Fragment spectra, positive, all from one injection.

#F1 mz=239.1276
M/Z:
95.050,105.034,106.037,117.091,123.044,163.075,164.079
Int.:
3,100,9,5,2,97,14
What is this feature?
C13H19O4+; most likely C13H18O4 as [M+H]+. No structure assigned. Class: Benzene and substituted derivatives. Elutes at 3.8 min.
Assigned peaks: 163.075 C10H11O2+ | 117.091 C6H13O2+ | 105.034 C7H5O+

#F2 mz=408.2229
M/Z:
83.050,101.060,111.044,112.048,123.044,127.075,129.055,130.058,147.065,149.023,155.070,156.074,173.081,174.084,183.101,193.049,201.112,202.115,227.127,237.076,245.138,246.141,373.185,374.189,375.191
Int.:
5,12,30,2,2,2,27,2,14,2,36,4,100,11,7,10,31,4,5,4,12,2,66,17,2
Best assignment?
C18H34NO9+; most likely C18H30O9 as [M+NH4]+. No structure assigned. Elutes at 3.4 min.
Assigned peaks: 373.185 C18H29O8+ | 245.138 C12H21O5+ | 227.127 C12H19O4+ | 201.112 C10H17O4+ | 193.049 C10H9O4+ | 183.101 C10H15O3+ | 173.081 C8H13O4+ | 155.070 C8H11O3+ | 147.065 C6H11O4+ | 129.055 C6H9O3+ | 111.044 C6H7O2+ | 101.060 C5H9O2+ | 83.050 C5H7O+
Ranked candidates for C18H30O9 [M+NH4]+: O=C(O)CCCCC(=O)OCCCCOC(=O)CCCCC(=O)OCCO (in silico) 0.13 | none of these 0.87

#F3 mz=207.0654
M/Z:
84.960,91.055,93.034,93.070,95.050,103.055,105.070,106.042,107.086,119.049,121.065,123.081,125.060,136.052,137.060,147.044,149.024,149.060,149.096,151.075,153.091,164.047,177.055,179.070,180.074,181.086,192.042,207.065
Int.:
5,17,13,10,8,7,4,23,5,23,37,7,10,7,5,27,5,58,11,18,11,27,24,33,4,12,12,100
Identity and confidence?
Ion formula C11H11O4+; adduct and structure open. Elutes at 3.6 min.
Assigned peaks: 207.065 precursor | 192.042 C10H8O4+• | 179.070 C10H11O3+ | 177.055 C10H9O3+ | 164.047 C9H8O3+• | 151.075 C9H11O2+ | 149.060 C9H9O2+ | 149.024 C8H5O3+ | 147.044 C9H7O2+ | 137.060 C8H9O2+ | 136.052 C8H8O2+• | 125.060 C7H9O2+ | 123.081 C8H11O+ | 121.065 C8H9O+ | 119.049 C8H7O+ | 107.086 C8H11+ | 106.042 C7H6O+• | 105.070 C8H9+ | 103.055 C8H7+ | 95.050 C6H7O+ | 93.070 C7H9+ | 93.034 C6H5O+ | 91.055 C7H7+

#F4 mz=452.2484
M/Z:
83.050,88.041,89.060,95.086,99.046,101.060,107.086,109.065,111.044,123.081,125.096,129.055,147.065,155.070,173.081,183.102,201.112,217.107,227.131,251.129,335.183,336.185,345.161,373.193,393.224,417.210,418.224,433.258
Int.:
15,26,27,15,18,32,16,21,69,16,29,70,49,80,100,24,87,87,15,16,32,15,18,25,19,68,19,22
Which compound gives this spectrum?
Ion formula C20H38NO10+; adduct and structure open. Class: Carboxylic acids and derivatives. Elutes at 3.6 min.
Assigned peaks: 227.131 C15H17NO+• | 217.107 C10H17O5+ | 201.112 C10H17O4+ | 183.102 C10H15O3+ | 173.081 C8H13O4+ | 155.070 C8H11O3+ | 147.065 C6H11O4+ | 129.055 C6H9O3+ | 125.096 C8H13O+ | 123.081 C8H11O+ | 111.044 C6H7O2+ | 109.065 C7H9O+ | 107.086 C8H11+ | 101.060 C5H9O2+ | 95.086 C7H11+ | 89.060 C4H9O2+ | 83.050 C5H7O+

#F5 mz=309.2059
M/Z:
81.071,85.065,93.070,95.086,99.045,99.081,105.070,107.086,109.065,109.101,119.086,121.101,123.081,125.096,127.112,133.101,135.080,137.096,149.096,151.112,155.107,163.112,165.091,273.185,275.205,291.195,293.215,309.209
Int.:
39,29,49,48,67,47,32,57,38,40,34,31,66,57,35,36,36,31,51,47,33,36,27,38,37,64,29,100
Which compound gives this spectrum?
Not annotated. Elutes at 3.8 min.

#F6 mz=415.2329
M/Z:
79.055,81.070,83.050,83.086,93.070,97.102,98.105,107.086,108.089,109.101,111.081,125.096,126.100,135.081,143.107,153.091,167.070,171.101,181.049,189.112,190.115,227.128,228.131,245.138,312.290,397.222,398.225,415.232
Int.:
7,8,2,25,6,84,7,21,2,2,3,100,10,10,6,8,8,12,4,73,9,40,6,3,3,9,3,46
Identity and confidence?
Ion formula C21H35O8+; adduct and structure open. Elutes at 4.0 min.
Assigned peaks: 415.232 precursor | 397.222 C21H33O7+ | 227.128 C12H19O4+ | 189.112 C9H17O4+ | 181.049 C9H9O4+ | 171.101 C9H15O3+ | 167.070 C9H11O3+ | 153.091 C9H13O2+ | 143.107 C8H15O2+ | 135.081 C9H11O+ | 125.096 C8H13O+ | 107.086 C8H11+ | 97.102 C7H13+ | 93.070 C7H9+ | 83.086 C6H11+ | 81.070 C6H9+ | 79.055 C6H7+

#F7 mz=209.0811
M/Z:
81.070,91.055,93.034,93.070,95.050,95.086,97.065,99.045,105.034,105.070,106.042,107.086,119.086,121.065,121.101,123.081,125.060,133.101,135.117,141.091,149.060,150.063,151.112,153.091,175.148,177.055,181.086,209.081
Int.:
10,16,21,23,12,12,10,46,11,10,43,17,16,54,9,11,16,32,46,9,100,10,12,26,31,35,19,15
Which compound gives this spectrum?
Ion formula C11H13O4+; adduct and structure open. Elutes at 3.5 min.
Assigned peaks: 209.081 precursor | 181.086 C10H13O3+ | 177.055 C10H9O3+ | 153.091 C9H13O2+ | 149.060 C9H9O2+ | 125.060 C7H9O2+ | 123.081 C8H11O+ | 121.101 C9H13+ | 121.065 C8H9O+ | 119.086 C9H11+ | 107.086 C8H11+ | 106.042 C7H6O+• | 105.070 C8H9+ | 105.034 C7H5O+ | 99.045 C5H7O2+ | 97.065 C6H9O+ | 95.086 C7H11+ | 95.050 C6H7O+ | 93.070 C7H9+ | 93.034 C6H5O+ | 91.055 C7H7+ | 81.070 C6H9+

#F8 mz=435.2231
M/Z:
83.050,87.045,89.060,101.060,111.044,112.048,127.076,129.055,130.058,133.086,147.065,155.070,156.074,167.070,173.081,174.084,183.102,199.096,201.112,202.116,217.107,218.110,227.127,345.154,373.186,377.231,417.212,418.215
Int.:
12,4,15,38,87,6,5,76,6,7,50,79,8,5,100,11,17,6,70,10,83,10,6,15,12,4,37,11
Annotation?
C20H35O10+; most likely C20H34O10 as [M+H]+. No structure assigned. Class: Carboxylic acids and derivatives. Elutes at 3.5 min.
Assigned peaks: 417.212 C20H33O9+ | 373.186 C18H29O8+ | 345.154 C16H25O8+ | 227.127 C12H19O4+ | 217.107 C10H17O5+ | 201.112 C10H17O4+ | 199.096 C10H15O4+ | 183.102 C10H15O3+ | 173.081 C8H13O4+ | 167.070 C9H11O3+ | 155.070 C8H11O3+ | 147.065 C6H11O4+ | 129.055 C6H9O3+ | 127.076 C7H11O2+ | 111.044 C6H7O2+ | 101.060 C5H9O2+ | 89.060 C4H9O2+ | 83.050 C5H7O+

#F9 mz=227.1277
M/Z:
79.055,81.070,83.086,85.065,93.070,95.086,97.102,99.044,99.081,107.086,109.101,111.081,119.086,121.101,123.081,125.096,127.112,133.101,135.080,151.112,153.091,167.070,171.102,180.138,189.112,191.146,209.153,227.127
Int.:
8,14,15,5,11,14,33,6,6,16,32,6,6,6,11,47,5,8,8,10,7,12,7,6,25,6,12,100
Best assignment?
Ion formula C12H19O4+; adduct and structure open. Possibly formed in the source. Elutes at 4.0 min.
Assigned peaks: 227.127 precursor | 189.112 C9H17O4+ | 171.102 C9H15O3+ | 167.070 C9H11O3+ | 153.091 C9H13O2+ | 151.112 C10H15O+ | 135.080 C9H11O+ | 127.112 C8H15O+ | 125.096 C8H13O+ | 123.081 C8H11O+ | 121.101 C9H13+ | 119.086 C9H11+ | 111.081 C7H11O+ | 109.101 C8H13+ | 107.086 C8H11+ | 99.081 C6H11O+ | 99.044 C5H7O2+ | 97.102 C7H13+ | 95.086 C7H11+ | 93.070 C7H9+ | 85.065 C5H9O+ | 83.086 C6H11+ | 81.070 C6H9+ | 79.055 C6H7+

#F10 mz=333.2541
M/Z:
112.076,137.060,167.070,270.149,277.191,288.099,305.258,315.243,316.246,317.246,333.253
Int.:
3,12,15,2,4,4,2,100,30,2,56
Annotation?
C20H33N2O2+; most likely C20H32N2O2 as [M+H]+. No structure assigned. Elutes at 3.7 min.
Assigned peaks: 333.253 precursor | 315.243 C20H31N2O+ | 277.191 C16H25N2O2+ | 137.060 C8H9O2+

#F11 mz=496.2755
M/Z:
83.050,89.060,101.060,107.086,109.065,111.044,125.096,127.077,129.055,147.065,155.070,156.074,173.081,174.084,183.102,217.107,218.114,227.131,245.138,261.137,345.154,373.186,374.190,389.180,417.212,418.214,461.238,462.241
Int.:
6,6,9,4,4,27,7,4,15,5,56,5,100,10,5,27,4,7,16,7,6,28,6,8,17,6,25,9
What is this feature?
C22H42NO11+; most likely C22H38O11 as [M+NH4]+. No structure assigned. Class: Carboxylic acids and derivatives. Elutes at 3.6 min.
Assigned peaks: 461.238 C22H37O10+ | 417.212 C20H33O9+ | 245.138 C12H21O5+ | 217.107 C10H17O5+ | 183.102 C10H15O3+ | 173.081 C8H13O4+ | 155.070 C8H11O3+ | 147.065 C6H11O4+ | 129.055 C6H9O3+ | 125.096 C8H13O+ | 111.044 C6H7O2+ | 107.086 C8H11+ | 101.060 C5H9O2+ | 89.060 C4H9O2+ | 83.050 C5H7O+

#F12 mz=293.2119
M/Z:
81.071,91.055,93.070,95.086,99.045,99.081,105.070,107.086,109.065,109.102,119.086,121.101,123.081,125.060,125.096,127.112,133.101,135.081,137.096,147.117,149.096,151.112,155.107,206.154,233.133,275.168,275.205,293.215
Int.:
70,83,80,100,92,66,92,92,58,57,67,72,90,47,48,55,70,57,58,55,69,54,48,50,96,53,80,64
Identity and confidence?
Ion formula C18H29O3+; adduct and structure open. Elutes at 3.9 min.
Assigned peaks: 155.107 C9H15O2+ | 151.112 C10H15O+ | 149.096 C10H13O+ | 147.117 C11H15+ | 137.096 C9H13O+ | 135.081 C9H11O+ | 127.112 C8H15O+ | 125.096 C8H13O+ | 125.060 C7H9O2+ | 123.081 C8H11O+ | 121.101 C9H13+ | 119.086 C9H11+ | 109.102 C8H13+ | 109.065 C7H9O+ | 107.086 C8H11+ | 105.070 C8H9+ | 99.081 C6H11O+ | 99.045 C5H7O2+ | 95.086 C7H11+ | 93.070 C7H9+ | 91.055 C7H7+ | 81.071 C6H9+

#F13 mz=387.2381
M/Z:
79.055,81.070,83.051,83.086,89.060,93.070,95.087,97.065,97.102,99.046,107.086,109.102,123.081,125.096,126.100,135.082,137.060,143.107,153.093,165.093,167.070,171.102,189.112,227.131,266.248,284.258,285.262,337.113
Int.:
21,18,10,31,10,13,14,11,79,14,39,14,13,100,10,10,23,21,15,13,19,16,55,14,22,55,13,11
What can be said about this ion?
Ion formula C20H35O7+; adduct and structure open. Elutes at 3.9 min.
Assigned peaks: 189.112 C9H17O4+ | 171.102 C9H15O3+ | 167.070 C9H11O3+ | 143.107 C8H15O2+ | 137.060 C8H9O2+ | 125.096 C8H13O+ | 123.081 C8H11O+ | 109.102 C8H13+ | 107.086 C8H11+ | 97.102 C7H13+ | 97.065 C6H9O+ | 93.070 C7H9+ | 89.060 C4H9O2+ | 83.086 C6H11+ | 81.070 C6H9+ | 79.055 C6H7+

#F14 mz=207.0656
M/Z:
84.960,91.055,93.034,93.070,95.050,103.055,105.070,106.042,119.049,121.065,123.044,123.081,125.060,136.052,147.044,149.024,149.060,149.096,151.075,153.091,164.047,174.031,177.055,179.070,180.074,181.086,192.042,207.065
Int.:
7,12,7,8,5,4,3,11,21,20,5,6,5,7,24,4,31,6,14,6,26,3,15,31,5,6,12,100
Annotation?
Ion formula C11H11O4+; adduct and structure open. Elutes at 3.9 min.
Assigned peaks: 207.065 precursor | 192.042 C10H8O4+• | 179.070 C10H11O3+ | 177.055 C10H9O3+ | 174.031 C10H6O3+• | 164.047 C9H8O3+• | 151.075 C9H11O2+ | 149.060 C9H9O2+ | 149.024 C8H5O3+ | 147.044 C9H7O2+ | 136.052 C8H8O2+• | 125.060 C7H9O2+ | 123.081 C8H11O+ | 123.044 C7H7O2+ | 121.065 C8H9O+ | 119.049 C8H7O+ | 106.042 C7H6O+• | 105.070 C8H9+ | 103.055 C8H7+ | 95.050 C6H7O+ | 93.070 C7H9+ | 93.034 C6H5O+ | 91.055 C7H7+

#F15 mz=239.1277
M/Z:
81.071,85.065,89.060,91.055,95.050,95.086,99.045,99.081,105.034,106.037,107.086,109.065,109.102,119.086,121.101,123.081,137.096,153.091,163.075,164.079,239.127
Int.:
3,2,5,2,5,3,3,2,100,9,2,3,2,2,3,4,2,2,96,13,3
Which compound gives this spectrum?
C13H19O4+; most likely C13H18O4 as [M+H]+. No structure assigned. Class: Benzene and substituted derivatives. Elutes at 3.6 min.
Assigned peaks: 239.127 precursor | 163.075 C10H11O2+ | 105.034 C7H5O+ | 95.050 C6H7O+ | 89.060 C4H9O2+

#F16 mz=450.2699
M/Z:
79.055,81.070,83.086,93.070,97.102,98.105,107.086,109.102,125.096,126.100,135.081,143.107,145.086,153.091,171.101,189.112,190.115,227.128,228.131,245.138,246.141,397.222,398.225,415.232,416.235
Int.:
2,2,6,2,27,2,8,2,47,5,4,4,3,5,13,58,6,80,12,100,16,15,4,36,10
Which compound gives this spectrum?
Best ion formula, uncertain: C21H40NO9+. Elutes at 4.0 min.
Assigned peaks: 415.232 C21H35O8+ | 397.222 C21H33O7+ | 245.138 C12H21O5+ | 227.128 C12H19O4+ | 189.112 C9H17O4+ | 171.101 C9H15O3+ | 153.091 C9H13O2+ | 135.081 C9H11O+ | 125.096 C8H13O+ | 107.086 C8H11+ | 97.102 C7H13+ | 83.086 C6H11+

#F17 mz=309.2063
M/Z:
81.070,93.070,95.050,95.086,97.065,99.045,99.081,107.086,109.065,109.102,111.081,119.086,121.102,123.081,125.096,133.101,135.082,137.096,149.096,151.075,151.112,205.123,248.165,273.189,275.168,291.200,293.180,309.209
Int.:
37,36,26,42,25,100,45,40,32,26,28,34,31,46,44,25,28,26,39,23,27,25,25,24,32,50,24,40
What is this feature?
Ion formula C18H29O4+; adduct and structure open. Elutes at 3.9 min.
Assigned peaks: 309.209 precursor | 205.123 C13H17O2+ | 151.112 C10H15O+ | 151.075 C9H11O2+ | 149.096 C10H13O+ | 137.096 C9H13O+ | 125.096 C8H13O+ | 123.081 C8H11O+ | 121.102 C9H13+ | 119.086 C9H11+ | 111.081 C7H11O+ | 109.102 C8H13+ | 109.065 C7H9O+ | 107.086 C8H11+ | 99.081 C6H11O+ | 99.045 C5H7O2+ | 97.065 C6H9O+ | 95.086 C7H11+ | 95.050 C6H7O+ | 93.070 C7H9+ | 81.070 C6H9+

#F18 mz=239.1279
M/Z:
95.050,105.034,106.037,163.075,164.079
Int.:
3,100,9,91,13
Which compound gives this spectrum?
C13H19O4+; most likely C13H18O4 as [M+H]+. No structure assigned. Class: Benzene and substituted derivatives. Elutes at 3.7 min.
Assigned peaks: 163.075 C10H11O2+ | 105.034 C7H5O+

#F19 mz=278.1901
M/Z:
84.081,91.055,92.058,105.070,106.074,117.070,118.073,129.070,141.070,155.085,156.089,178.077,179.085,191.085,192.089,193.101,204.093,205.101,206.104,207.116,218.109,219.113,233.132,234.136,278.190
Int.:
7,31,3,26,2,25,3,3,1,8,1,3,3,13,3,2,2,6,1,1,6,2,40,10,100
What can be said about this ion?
Neutral formula C20H23N ([M+H]+); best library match Amitriptyline, SMILES C1Cc2ccccc2C(=CCCN(C)C)c2ccccc21. Belongs to Dibenzocycloheptenes. Elutes at 3.8 min.
Assigned peaks: 278.190 precursor | 233.132 C18H17+ | 218.109 C17H14+• | 207.116 C16H15+ | 205.101 C16H13+ | 193.101 C15H13+ | 191.085 C15H11+ | 179.085 C14H11+ | 155.085 C12H11+ | 141.070 C11H9+ | 129.070 C10H9+ | 117.070 C9H9+ | 105.070 C8H9+ | 91.055 C7H7+ benzyl/tropylium | 84.081 C5H10N+

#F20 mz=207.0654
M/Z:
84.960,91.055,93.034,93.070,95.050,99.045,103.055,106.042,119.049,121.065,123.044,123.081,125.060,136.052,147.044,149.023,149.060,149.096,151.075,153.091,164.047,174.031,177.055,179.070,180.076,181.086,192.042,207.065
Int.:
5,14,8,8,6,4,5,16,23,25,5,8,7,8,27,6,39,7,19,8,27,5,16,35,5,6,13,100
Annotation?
Ion formula C11H11O4+; adduct and structure open. Elutes at 3.8 min.
Assigned peaks: 207.065 precursor | 192.042 C10H8O4+• | 179.070 C10H11O3+ | 177.055 C10H9O3+ | 174.031 C10H6O3+• | 164.047 C9H8O3+• | 151.075 C9H11O2+ | 149.060 C9H9O2+ | 149.023 C8H5O3+ | 147.044 C9H7O2+ | 136.052 C8H8O2+• | 125.060 C7H9O2+ | 123.081 C8H11O+ | 123.044 C7H7O2+ | 121.065 C8H9O+ | 119.049 C8H7O+ | 106.042 C7H6O+• | 103.055 C8H7+ | 99.045 C5H7O2+ | 95.050 C6H7O+ | 93.070 C7H9+ | 93.034 C6H5O+ | 91.055 C7H7+

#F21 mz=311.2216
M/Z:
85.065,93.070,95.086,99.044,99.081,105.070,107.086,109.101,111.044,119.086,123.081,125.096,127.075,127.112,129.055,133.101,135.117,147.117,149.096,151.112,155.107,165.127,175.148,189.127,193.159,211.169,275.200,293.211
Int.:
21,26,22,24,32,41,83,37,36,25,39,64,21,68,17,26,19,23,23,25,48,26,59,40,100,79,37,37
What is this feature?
Ion formula C18H31O4+; adduct and structure open. Elutes at 3.4 min.
Assigned peaks: 293.211 C18H29O3+ | 275.200 C18H27O2+ | 211.169 C13H23O2+ | 193.159 C13H21O+ | 175.148 C13H19+ | 165.127 C11H17O+ | 155.107 C9H15O2+ | 151.112 C10H15O+ | 149.096 C10H13O+ | 147.117 C11H15+ | 135.117 C10H15+ | 129.055 C6H9O3+ | 127.112 C8H15O+ | 127.075 C7H11O2+ | 125.096 C8H13O+ | 123.081 C8H11O+ | 119.086 C9H11+ | 111.044 C6H7O2+ | 109.101 C8H13+ | 107.086 C8H11+ | 105.070 C8H9+ | 99.081 C6H11O+ | 99.044 C5H7O2+ | 95.086 C7H11+ | 93.070 C7H9+ | 85.065 C5H9O+

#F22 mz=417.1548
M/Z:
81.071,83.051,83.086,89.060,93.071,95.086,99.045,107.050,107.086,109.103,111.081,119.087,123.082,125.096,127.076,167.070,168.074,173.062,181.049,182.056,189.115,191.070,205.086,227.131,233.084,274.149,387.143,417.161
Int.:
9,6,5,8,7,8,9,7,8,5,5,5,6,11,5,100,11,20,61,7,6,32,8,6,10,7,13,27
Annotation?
Ion formula C22H25O8+; adduct and structure open. Elutes at 3.9 min.
Assigned peaks: 387.143 C21H23O7+ | 205.086 C12H13O3+ | 191.070 C11H11O3+ | 181.049 C9H9O4+ | 167.070 C9H11O3+ | 127.076 C7H11O2+ | 125.096 C8H13O+ | 111.081 C7H11O+ | 107.086 C8H11+ | 107.050 C7H7O+ | 99.045 C5H7O2+ | 95.086 C7H11+ | 89.060 C4H9O2+ | 83.086 C6H11+ | 81.071 C6H9+

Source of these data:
Listed for the study as a whole: Homo sapiens, environmental samples
Mass spectrometer: Orbitrap (Q-Exactive)
Study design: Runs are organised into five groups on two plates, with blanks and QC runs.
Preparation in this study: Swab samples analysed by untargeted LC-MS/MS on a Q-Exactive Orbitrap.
Sample metadata: material: swab
